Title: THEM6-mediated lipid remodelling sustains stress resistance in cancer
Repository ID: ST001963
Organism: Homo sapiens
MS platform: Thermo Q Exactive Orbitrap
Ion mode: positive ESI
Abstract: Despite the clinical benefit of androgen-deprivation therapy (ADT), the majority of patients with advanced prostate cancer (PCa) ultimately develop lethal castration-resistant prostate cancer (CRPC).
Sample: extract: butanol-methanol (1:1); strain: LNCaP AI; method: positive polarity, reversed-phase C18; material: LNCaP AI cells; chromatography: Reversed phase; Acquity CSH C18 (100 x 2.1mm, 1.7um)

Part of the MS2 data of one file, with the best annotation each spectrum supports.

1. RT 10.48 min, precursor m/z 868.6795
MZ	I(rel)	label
184.0735	1.00	C5H15NO4P+
207.9982	0.17
Result: phosphatidylcholine; PC 42:3; C50H94NO8P; [M+H]+.

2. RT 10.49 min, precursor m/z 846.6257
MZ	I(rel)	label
661.6133	1.00	C43H81O4+
705.5758	0.08
164.0086	0.06
666.6332	0.05
Result: PS 40:1, C46H88NO10P, [M+H]+; phosphatidylserine by its class-specific fragments.

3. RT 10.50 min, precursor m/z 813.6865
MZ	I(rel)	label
184.0736	1.00	C5H15NO4P+
Result: Likely formula C47H93N2O6P ([M+H]+, ion C47H94N2O6P+). Likely class: Sphingolipids. Estimated probability 1.00.

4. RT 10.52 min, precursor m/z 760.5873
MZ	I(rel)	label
184.0735	1.00	C5H15NO4P+
Result: Level 3: PC 34:1 | C42H82NO8P | [M+H]+.

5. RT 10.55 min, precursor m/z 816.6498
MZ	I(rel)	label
184.0736	1.00	C5H15NO4P+
185.0769	0.05
Result: Likely formula C46H90NO8P ([M+H]+, ion C46H91NO8P+). Likely class: Glycerophospholipids. Estimated probability 1.00.

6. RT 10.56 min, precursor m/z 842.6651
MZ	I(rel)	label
184.0736	1.00	C5H15NO4P+
Result: Likely formula C48H92NO8P ([M+H]+, ion C48H93NO8P+). Estimated probability 1.00.

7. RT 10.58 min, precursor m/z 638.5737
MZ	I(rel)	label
339.2909	1.00	C21H39O3+
603.5325	0.48
313.2746	0.39	C19H37O3+
365.3066	0.31	C23H41O3+
543.6085	0.09
519.6505	0.08
605.5110	0.08
544.3083	0.07
320.1511	0.07
98.9355	0.07
328.2441	0.07
123.1162	0.07	C9H15+
253.7431	0.07
70.9341	0.06
Result: Lipid: DG 36:2 (C39H72O5, [M+NH4]+).

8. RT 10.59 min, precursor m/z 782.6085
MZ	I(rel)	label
391.3212	1.00	C25H43O3+
392.2918	0.20	C20H43NO4P+
363.2892	0.20	C23H39O3+
582.1146	0.06
88.1125	0.05	C5H14N+
121.1014	0.05	C9H13+
656.4825	0.05
426.7560	0.05
67.0544	0.05	C5H7+
462.2502	0.04
205.1960	0.04	C15H25+
294.3123	0.04
135.1165	0.04	C10H15+
345.9704	0.04
Result: Composition C45H85NO7P+; not identified further. Likely class: Glycerophospholipids. Estimated probability 0.99.

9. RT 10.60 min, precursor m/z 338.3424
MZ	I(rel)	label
338.3420	1.00	precursor
321.3154	0.37	C22H41O+ (NH3 lost)
303.3052	0.36	C22H39+ (H2O + NH3 lost)
83.0857	0.26	C6H11+
97.1012	0.23	C7H13+
111.1170	0.21	C8H15+
95.0858	0.20	C7H11+
109.1013	0.17	C8H13+
57.0703	0.14	C4H9+
69.0703	0.13	C5H9+
81.0700	0.13	C6H9+
135.1170	0.12	C10H15+
121.1017	0.12	C9H13+
114.0912	0.12	C6H12NO+
71.0857	0.12	C5H11+
123.1169	0.10	C9H15+
149.1328	0.10	C11H17+
100.0758	0.09	C5H10NO+
Result: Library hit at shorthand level: FA 22:1 amide | C22H43NO | [M+H]+.

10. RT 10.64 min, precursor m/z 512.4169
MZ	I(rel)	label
133.0859	1.00	C6H13O3+
327.2024	0.87	C14H31O8+
89.0598	0.81	C4H9O2+
256.2636	0.35	C16H34NO+
177.1132	0.29	C8H17O4+
283.2644	0.15
330.1314	0.11
196.1894	0.10
110.9943	0.10
405.9579	0.09
148.8419	0.08
53.9521	0.06
Result: Composition C26H58NO8+; not identified further. Likely class: Organooxygen compounds. Estimated probability 0.99.

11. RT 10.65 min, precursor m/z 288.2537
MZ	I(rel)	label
106.0863	1.00	C4H12NO2+
88.0758	0.42	C4H10NO+
288.2525	0.25	precursor
227.2005	0.21	C14H27O2+ (C2H7NO lost)
Result: [M+H]+ of C16H33NO3: Lauryl diethanolamide, CCCCCCCCCCCC(=O)N(CCO)CCO, or an isomer much like it. Likely class: Fatty Acyls. Estimated probability 0.99.
Possible structures for C16H33NO3 [M+H]+ (probability): Lauryl diethanolamide, CCCCCCCCCCCC(=O)N(CCO)CCO 16% | other 84%

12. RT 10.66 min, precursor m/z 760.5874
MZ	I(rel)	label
184.0735	1.00	C5H15NO4P+
Result: Fragments are those of a phosphatidylcholine. Mass fits PC 34:1, C42H82NO8P, as [M+H]+.

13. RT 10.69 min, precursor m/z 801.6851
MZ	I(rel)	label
184.0735	1.00	C5H15NO4P+
660.6002	0.93
266.2534	0.04
Result: sphingomyelin; SM 41:1;O2; C46H93N2O6P; [M+H]+.

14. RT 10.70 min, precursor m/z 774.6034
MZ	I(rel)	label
633.5814	1.00	C41H77O4+
184.0738	0.23	C5H15NO4P+
557.1114	0.05
595.8298	0.05
772.4714	0.04
296.9016	0.04
Result: Composition C43H85NO8P+; not identified further. Estimated probability 0.93.

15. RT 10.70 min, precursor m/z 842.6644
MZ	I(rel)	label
184.0733	1.00	C5H15NO4P+
Result: PC 40:2, C48H92NO8P, [M+H]+; phosphatidylcholine by its class-specific fragments.

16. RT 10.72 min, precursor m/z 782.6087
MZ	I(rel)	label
391.3202	1.00	C25H43O3+
392.2931	0.15	C20H43NO4P+
772.3550	0.10
654.5038	0.08
317.8464	0.08
696.8354	0.07
95.0853	0.06	C7H11+
Result: Composition C45H85NO7P+; not identified further. Likely class: Glycerophospholipids. Estimated probability 0.99.

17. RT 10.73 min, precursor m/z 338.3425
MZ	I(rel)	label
338.3420	1.00	precursor
321.3155	0.38	C22H41O+ (NH3 lost)
303.3049	0.32	C22H39+ (H2O + NH3 lost)
97.1014	0.25	C7H13+
83.0857	0.18	C6H11+
111.1171	0.18	C8H15+
95.0855	0.16	C7H11+
69.0701	0.16	C5H9+
135.1169	0.12	C10H15+
121.1015	0.12	C9H13+
114.0915	0.12	C6H12NO+
128.1068	0.11	C7H14NO+
149.1322	0.11	C11H17+
71.0859	0.11	C5H11+
57.0703	0.11	C4H9+
109.1017	0.11	C8H13+
81.0700	0.10	C6H9+
111.0806	0.08	C7H11O+
Result: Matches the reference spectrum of FA 22:1 amide: C22H43NO, ion [M+H]+. Double-bond position and branching are not determined. Compound class: fatty acid amide.

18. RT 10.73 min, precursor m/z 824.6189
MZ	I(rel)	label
683.5958	1.00	C45H79O4+
184.0737	0.92	C5H15NO4P+
397.3671	0.42	C25H49O3+
368.2953	0.19	C25H38NO+
334.2484	0.19
624.7522	0.19
413.8433	0.18
Result: Composition C47H87NO8P+; not identified further. Estimated probability 1.00.

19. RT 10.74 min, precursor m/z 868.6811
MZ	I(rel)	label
184.0736	1.00	C5H15NO4P+
Result: Lipid: PC 42:3 (C50H94NO8P, [M+H]+).

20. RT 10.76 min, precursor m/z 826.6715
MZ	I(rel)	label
184.0735	1.00	C5H15NO4P+
685.6138	0.12	C45H81O4+
Result: Level 3: PC O-40:3 | C48H92NO7P | [M+H]+.
